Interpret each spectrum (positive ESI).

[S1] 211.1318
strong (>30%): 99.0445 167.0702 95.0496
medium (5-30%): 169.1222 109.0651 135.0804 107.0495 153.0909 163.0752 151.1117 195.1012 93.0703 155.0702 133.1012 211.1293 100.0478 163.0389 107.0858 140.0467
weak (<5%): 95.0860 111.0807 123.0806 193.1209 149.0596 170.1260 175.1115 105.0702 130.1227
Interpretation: Ion C12H19O3+, likely [M+H]+ of C12H18O3; structure open. Retention time: 1.8 min.
Fragment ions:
93.0703 = C7H9+ loss of C5H10O3
95.0496 = C6H7O+ loss of C6H12O2
95.0860 = C7H11+ loss of C5H8O3
99.0445 = C5H7O2+ loss of C7H12O
107.0495 = C7H7O+ loss of C5H12O2
107.0858 = C8H11+ loss of C4H8O3
109.0651 = C7H9O+ loss of C5H10O2
111.0807 = C7H11O+ loss of C5H8O2
133.1012 = C10H13+ loss of C2H6O3
149.0596 = C9H9O2+ loss of C3H10O
151.1117 = C10H15O+ loss of C2H4O2
153.0909 = C9H13O2+ loss of C3H6O
155.0702 = C8H11O3+ loss of C4H8
163.0752 = C10H11O2+ loss of C2H8O
167.0702 = C9H11O3+ loss of C3H8
169.1222 = C10H17O2+ loss of C2H2O
195.1012 = C11H15O3+ loss of CH4

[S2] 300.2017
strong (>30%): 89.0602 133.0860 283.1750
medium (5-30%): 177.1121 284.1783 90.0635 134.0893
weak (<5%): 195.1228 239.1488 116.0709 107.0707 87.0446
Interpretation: Best structure, with high confidence: Hexaethylene glycol, OCCOCCOCCOCCOCCOCCO (C12H26O7, [M+NH4]+). Retention time: 1.6 min.
Fragment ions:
89.0602 = C4H9O2+
133.0860 = C6H13O3+ loss of C6H17NO4
195.1228 = C8H19O5+ loss of C4H11NO2
239.1488 = C10H23O6+ loss of C2H7NO
283.1750 = C12H27O7+ loss of NH3
Possible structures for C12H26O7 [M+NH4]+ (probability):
Hexaethylene glycol, OCCOCCOCCOCCOCCOCCO 94%
not listed 6%

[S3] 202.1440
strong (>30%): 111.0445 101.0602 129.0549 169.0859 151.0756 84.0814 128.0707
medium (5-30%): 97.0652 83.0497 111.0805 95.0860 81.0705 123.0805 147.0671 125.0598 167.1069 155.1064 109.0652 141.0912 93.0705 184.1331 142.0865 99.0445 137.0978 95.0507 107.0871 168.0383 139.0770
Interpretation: Best ion formula, uncertain: C10H20NO3+. Retention time: 1.3 min.
Fragment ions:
81.0705 = C6H9+ loss of C4H11NO3
83.0497 = C5H7O+ loss of C5H13NO2
93.0705 = C7H9+ loss of C3H11NO3
95.0860 = C7H11+ loss of C3H9NO3
97.0652 = C6H9O+ loss of C4H11NO2
99.0445 = C5H7O2+ loss of C5H13NO
101.0602 = C5H9O2+ loss of C5H11NO
109.0652 = C7H9O+ loss of C3H11NO2
111.0445 = C6H7O2+ loss of C4H13NO
111.0805 = C7H11O+ loss of C3H9NO2
125.0598 = C7H9O2+ loss of C3H11NO
129.0549 = C6H9O3+ loss of C4H11N
141.0912 = C8H13O2+ loss of C2H7NO
155.1064 = C9H15O2+ loss of CH5NO
167.1069 = C10H15O2+ loss of H2O + NH3
184.1331 = C10H18NO2+ loss of H2O

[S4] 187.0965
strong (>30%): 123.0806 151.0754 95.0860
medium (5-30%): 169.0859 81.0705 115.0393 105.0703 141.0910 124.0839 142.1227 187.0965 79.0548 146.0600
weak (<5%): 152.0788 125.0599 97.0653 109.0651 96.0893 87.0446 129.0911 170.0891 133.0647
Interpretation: Ion formula C9H15O4+; adduct and structure open. Retention time: 1.6 min.
Fragment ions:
79.0548 = C6H7+ loss of C3H8O4
81.0705 = C6H9+ loss of C3H6O4
95.0860 = C7H11+ loss of C2H4O4
105.0703 = C8H9+ loss of CH6O4
115.0393 = C5H7O3+ loss of C4H8O
141.0910 = C8H13O2+ loss of CH2O2
151.0754 = C9H11O2+ loss of 2 H2O
169.0859 = C9H13O3+ loss of H2O
187.0965 = C9H15O4+ (precursor)

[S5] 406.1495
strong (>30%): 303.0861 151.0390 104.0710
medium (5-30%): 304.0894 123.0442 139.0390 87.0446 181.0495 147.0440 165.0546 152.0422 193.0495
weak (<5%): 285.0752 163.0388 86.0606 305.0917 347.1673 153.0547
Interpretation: Ion C20H24NO8+, likely [M+H]+ of C20H23NO8; structure open. Retention time: 1.7 min.
Fragment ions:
87.0446 = C4H7O2+
104.0710 = C4H10NO2+
123.0442 = C7H7O2+
139.0390 = C7H7O3+
147.0440 = C9H7O2+
151.0390 = C8H7O3+
165.0546 = C9H9O3+
181.0495 = C9H9O4+
193.0495 = C10H9O4+
285.0752 = C16H13O5+ loss of C4H11NO3
303.0861 = C16H15O6+ loss of C4H9NO2
Possible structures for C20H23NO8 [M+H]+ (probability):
O=C(O)CCCNCc1c(O)cc(O)c2c1OC(c1ccc(O)c(O)c1)C(O)C2 (in silico) 20%
not listed 80%

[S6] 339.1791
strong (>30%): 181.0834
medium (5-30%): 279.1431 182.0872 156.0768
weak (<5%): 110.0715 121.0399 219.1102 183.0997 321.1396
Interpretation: No annotation. Retention time: 1.2 min.

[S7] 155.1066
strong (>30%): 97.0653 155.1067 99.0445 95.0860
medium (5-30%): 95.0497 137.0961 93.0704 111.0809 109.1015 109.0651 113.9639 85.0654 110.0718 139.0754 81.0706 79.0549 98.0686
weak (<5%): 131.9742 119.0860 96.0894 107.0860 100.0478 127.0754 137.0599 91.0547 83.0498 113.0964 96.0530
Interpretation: Ion formula C9H15O2+; adduct and structure open. Possibly formed in the source. Retention time: 1.5 min.
Fragment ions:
79.0549 = C6H7+ loss of C3H8O2
81.0706 = C6H9+ loss of C3H6O2
85.0654 = C5H9O+ loss of C4H6O
93.0704 = C7H9+ loss of C2H6O2
95.0497 = C6H7O+ loss of C3H8O
95.0860 = C7H11+ loss of C2H4O2
97.0653 = C6H9O+ loss of C3H6O
99.0445 = C5H7O2+ loss of C4H8
109.0651 = C7H9O+ loss of C2H6O
109.1015 = C8H13+ loss of CH2O2
111.0809 = C7H11O+ loss of C2H4O
137.0961 = C9H13O+ loss of H2O
139.0754 = C8H11O2+ loss of CH4
155.1067 = C9H15O2+ (precursor)

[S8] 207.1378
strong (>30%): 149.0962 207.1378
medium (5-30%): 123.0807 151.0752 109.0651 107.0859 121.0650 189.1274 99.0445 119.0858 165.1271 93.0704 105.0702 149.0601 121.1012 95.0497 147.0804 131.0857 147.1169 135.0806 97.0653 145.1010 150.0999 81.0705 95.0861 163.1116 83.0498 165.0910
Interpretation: Ion formula C13H19O2+; adduct and structure open. Retention time: 1.5 min.
Fragment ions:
81.0705 = C6H9+ loss of C7H10O2
83.0498 = C5H7O+ loss of C8H12O
93.0704 = C7H9+ loss of C6H10O2
95.0497 = C6H7O+ loss of C7H12O
95.0861 = C7H11+ loss of C6H8O2
97.0653 = C6H9O+ loss of C7H10O
99.0445 = C5H7O2+ loss of C8H12
105.0702 = C8H9+ loss of C5H10O2
107.0859 = C8H11+ loss of C5H8O2
109.0651 = C7H9O+ loss of C6H10O
119.0858 = C9H11+ loss of C4H8O2
121.0650 = C8H9O+ loss of C5H10O
121.1012 = C9H13+ loss of C4H6O2
131.0857 = C10H11+ loss of C3H8O2
145.1010 = C11H13+ loss of C2H6O2
147.0804 = C10H11O+ loss of C3H8O
147.1169 = C11H15+ loss of C2H4O2
149.0601 = C9H9O2+ loss of C4H10
149.0962 = C10H13O+ loss of C3H6O
151.0752 = C9H11O2+ loss of C4H8
163.1116 = C11H15O+ loss of C2H4O
165.0910 = C10H13O2+ loss of C3H6
165.1271 = C11H17O+ loss of C2H2O
189.1274 = C13H17O+ loss of H2O
207.1378 = C13H19O2+ (precursor)

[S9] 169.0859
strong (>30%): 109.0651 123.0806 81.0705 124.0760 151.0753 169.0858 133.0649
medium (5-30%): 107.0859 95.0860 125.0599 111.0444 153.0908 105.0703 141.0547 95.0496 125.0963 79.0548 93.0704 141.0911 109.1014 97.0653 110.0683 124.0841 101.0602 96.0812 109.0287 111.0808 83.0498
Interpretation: Ion formula C9H13O3+; adduct and structure open. Retention time: 1.2 min.
Fragment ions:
79.0548 = C6H7+ loss of C3H6O3
81.0705 = C6H9+ loss of C3H4O3
83.0498 = C5H7O+ loss of C4H6O2
93.0704 = C7H9+ loss of C2H4O3
95.0496 = C6H7O+ loss of C3H6O2
95.0860 = C7H11+ loss of C2H2O3
97.0653 = C6H9O+ loss of C3H4O2
101.0602 = C5H9O2+ loss of C4H4O
105.0703 = C8H9+ loss of CH2O2 + H2O
107.0859 = C8H11+ loss of CH2O3
109.0287 = C6H5O2+ loss of C3H8O
109.0651 = C7H9O+ loss of C2H4O2
111.0444 = C6H7O2+ loss of C3H6O
111.0808 = C7H11O+ loss of C2H2O2
125.0599 = C7H9O2+ loss of C2H4O
133.0649 = C9H9O+ loss of 2 H2O
141.0547 = C7H9O3+ loss of C2H4
141.0911 = C8H13O2+ loss of CO
151.0753 = C9H11O2+ loss of H2O
169.0858 = C9H13O3+ (precursor)

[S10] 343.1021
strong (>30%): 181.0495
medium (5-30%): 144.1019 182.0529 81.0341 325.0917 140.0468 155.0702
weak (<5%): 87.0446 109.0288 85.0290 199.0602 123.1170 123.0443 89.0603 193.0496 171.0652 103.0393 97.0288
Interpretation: Ion formula C15H19O9+; adduct and structure open. Retention time: 1.7 min.
Fragment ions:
81.0341 = C5H5O+
85.0290 = C4H5O2+
87.0446 = C4H7O2+
109.0288 = C6H5O2+
155.0702 = C8H11O3+ loss of C7H8O6
181.0495 = C9H9O4+ loss of C6H10O5
325.0917 = C15H17O8+ loss of H2O
Possible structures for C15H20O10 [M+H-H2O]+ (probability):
COc1cc(C(=O)OCC2OC(O)C(O)C(O)C2O)cc(OC)c1O 30%
Benzoic acid + 1O, 2MeO, O-Hex, COc1cc(C(=O)OC2OC(CO)C(O)C(O)C2O)cc(OC)c1O 17%
COc1cc(C(=O)OC2C(O)OC(CO)C(O)C2O)cc(OC)c1O 4%
not listed 49%

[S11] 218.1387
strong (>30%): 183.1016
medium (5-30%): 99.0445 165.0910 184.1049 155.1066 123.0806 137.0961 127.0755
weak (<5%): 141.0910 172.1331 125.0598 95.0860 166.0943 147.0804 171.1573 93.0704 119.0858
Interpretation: Ion C10H20NO4+, likely [M+NH4]+ of C10H16O4; structure open. Retention time: 1.6 min.
Fragment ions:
99.0445 = C5H7O2+ loss of C5H13NO2
125.0598 = C7H9O2+ loss of C3H11NO2
127.0755 = C7H11O2+ loss of C3H9NO2
137.0961 = C9H13O+ loss of CH7NO3
141.0910 = C8H13O2+ loss of C2H7NO2
155.1066 = C9H15O2+ loss of CH5NO2
165.0910 = C10H13O2+ loss of 2 H2O + NH3
172.1331 = C9H18NO2+ loss of CH2O2
183.1016 = C10H15O3+ loss of H2O + NH3
Possible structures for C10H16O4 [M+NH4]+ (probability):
6,9-dioxo-decanoic acid, CC(=O)CCC(=O)CCCCC(=O)O 18%
not listed 82%

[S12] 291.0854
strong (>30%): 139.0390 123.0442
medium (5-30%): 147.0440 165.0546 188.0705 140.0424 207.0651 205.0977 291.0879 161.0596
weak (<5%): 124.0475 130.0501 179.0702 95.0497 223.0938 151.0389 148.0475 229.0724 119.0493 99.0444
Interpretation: Level 2: epicatechin | C15H14O6 | [M+H]+ | c1c(C2Oc3cc(O)cc(O)c3CC2O)ccc(O)c1O Could also be 3`,4,4`,5,7-Pentahydroxyflavan (Oc1cc(O)c2c(c1)OC(c1ccc(O)c(O)c1)CC2O). Retention time: 1.6 min.
Fragment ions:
95.0497 = C6H7O+ loss of C9H8O5
119.0493 = C8H7O+ loss of C7H8O5
123.0442 = C7H7O2+ loss of C8H8O4
139.0390 = C7H7O3+ loss of C8H8O3
147.0440 = C9H7O2+ loss of C6H8O4
151.0389 = C8H7O3+ loss of C7H8O3
161.0596 = C10H9O2+ loss of C5H6O4
165.0546 = C9H9O3+ loss of C6H6O3
179.0702 = C10H11O3+ loss of C5H4O3
207.0651 = C11H11O4+ loss of C4H4O2
291.0879 = C15H15O6+ (precursor)

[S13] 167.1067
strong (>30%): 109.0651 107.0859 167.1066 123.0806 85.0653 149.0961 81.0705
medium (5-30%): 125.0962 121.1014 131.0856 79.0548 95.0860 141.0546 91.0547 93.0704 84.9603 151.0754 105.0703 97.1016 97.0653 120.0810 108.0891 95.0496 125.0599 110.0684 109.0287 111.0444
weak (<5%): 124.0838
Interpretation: Ion formula C10H15O2+; adduct and structure open. Retention time: 1.5 min.
Fragment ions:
79.0548 = C6H7+ loss of C4H8O2
81.0705 = C6H9+ loss of C4H6O2
85.0653 = C5H9O+ loss of C5H6O
91.0547 = C7H7+ loss of C3H8O2
93.0704 = C7H9+ loss of C3H6O2
95.0496 = C6H7O+ loss of C4H8O
95.0860 = C7H11+ loss of C3H4O2
97.0653 = C6H9O+ loss of C4H6O
97.1016 = C7H13+ loss of C3H2O2
105.0703 = C8H9+ loss of C2H6O2
107.0859 = C8H11+ loss of C2H4O2
109.0287 = C6H5O2+ loss of C4H10
109.0651 = C7H9O+ loss of C3H6O
111.0444 = C6H7O2+ loss of C4H8
121.1014 = C9H13+ loss of CH2O2
125.0599 = C7H9O2+ loss of C3H6
131.0856 = C10H11+ loss of 2 H2O
149.0961 = C10H13O+ loss of H2O
151.0754 = C9H11O2+ loss of CH4
167.1066 = C10H15O2+ (precursor)

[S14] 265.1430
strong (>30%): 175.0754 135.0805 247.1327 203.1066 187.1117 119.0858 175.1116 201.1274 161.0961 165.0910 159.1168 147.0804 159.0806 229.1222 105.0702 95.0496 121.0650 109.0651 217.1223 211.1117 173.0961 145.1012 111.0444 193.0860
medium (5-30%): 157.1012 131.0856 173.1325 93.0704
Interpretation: No annotation. Retention time: 1.6 min.

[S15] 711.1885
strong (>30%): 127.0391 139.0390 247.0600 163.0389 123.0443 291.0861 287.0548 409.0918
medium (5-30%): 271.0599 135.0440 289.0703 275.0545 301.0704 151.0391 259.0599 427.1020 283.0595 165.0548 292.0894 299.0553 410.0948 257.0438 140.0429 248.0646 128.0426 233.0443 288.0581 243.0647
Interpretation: Ion C35H35O16+, likely [M+H]+ of C35H34O16; structure open. Likely class: Flavonoids. Retention time: 1.6 min.
Fragment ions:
123.0443 = C7H7O2+
127.0391 = C6H7O3+
135.0440 = C8H7O2+
139.0390 = C7H7O3+
151.0391 = C8H7O3+
163.0389 = C9H7O3+
165.0548 = C9H9O3+
233.0443 = C12H9O5+
243.0647 = C14H11O4+
247.0600 = C13H11O5+
257.0438 = C14H9O5+
259.0599 = C14H11O5+
271.0599 = C15H11O5+
275.0545 = C14H11O6+
283.0595 = C16H11O5+
287.0548 = C15H11O6+
289.0703 = C15H13O6+
291.0861 = C15H15O6+
299.0553 = C16H11O6+
301.0704 = C16H13O6+
409.0918 = C22H17O8+
427.1020 = C22H19O9+
Possible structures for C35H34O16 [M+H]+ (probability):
Oc1cc(O)c2c(c1)OC(c1ccc(O)c(O)c1)C(OC1OCC(O)C(O)C1O)C2c1c(O)cc(O)c2c1OC(c1ccc(O)c(O)c1)C(O)C2 (in silico) 16%
Oc1cc(O)c2c(c1)OC(c1ccc(O)c(O)c1)C(O)C2c1c(OC2OCC(O)C(O)C2O)cc(O)c2c1OC(c1ccc(O)c(O)c1)C(O)C2 6%
not listed 78%

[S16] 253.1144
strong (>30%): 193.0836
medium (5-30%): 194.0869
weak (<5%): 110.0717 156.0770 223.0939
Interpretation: Not annotated. Retention time: 1.4 min.

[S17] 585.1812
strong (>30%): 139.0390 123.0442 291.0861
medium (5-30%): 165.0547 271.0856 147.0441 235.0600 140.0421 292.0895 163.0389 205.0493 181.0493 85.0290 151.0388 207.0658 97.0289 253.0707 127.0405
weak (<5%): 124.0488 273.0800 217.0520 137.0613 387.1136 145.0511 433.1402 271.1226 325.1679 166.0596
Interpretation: Ion C26H33O15+, likely [M+H]+ of C26H32O15; structure open. Likely class: Flavonoids. Retention time: 1.7 min.
Fragment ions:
85.0290 = C4H5O2+
97.0289 = C5H5O2+
123.0442 = C7H7O2+
139.0390 = C7H7O3+
147.0441 = C9H7O2+
151.0388 = C8H7O3+
163.0389 = C9H7O3+
165.0547 = C9H9O3+
181.0493 = C9H9O4+
205.0493 = C11H9O4+
207.0658 = C11H11O4+
235.0600 = C12H11O5+
253.0707 = C12H13O6+
291.0861 = C15H15O6+

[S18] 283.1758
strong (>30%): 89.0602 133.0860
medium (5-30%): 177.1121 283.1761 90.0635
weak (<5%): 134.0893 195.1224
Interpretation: Level 2: Hexaethylene glycol | C12H26O7 | [M+H]+ | OCCOCCOCCOCCOCCOCCO. Retention time: 1.6 min.
Fragment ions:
89.0602 = C4H9O2+ loss of C8H18O5
133.0860 = C6H13O3+ loss of C6H14O4
177.1121 = C8H17O4+ loss of C4H10O3
195.1224 = C8H19O5+ loss of C4H8O2
283.1761 = C12H27O7+ (precursor)

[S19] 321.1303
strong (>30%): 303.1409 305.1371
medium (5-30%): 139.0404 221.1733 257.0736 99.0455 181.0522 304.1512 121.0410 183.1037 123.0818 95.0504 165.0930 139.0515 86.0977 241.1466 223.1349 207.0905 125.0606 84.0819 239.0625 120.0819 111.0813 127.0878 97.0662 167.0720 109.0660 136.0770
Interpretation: Not annotated. Retention time: 1.6 min.

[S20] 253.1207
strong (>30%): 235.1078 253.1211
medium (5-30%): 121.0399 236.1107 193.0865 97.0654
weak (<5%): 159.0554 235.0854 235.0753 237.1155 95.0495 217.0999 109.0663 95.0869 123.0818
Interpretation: Not annotated. Retention time: 1.3 min.

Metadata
Listed for the study as a whole: Homo sapiens, environmental samples
MS platform: Orbitrap (Q-Exactive)
Study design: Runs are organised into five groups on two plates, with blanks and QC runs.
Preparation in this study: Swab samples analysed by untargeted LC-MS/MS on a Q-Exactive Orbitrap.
Sample metadata: material: swab
Repository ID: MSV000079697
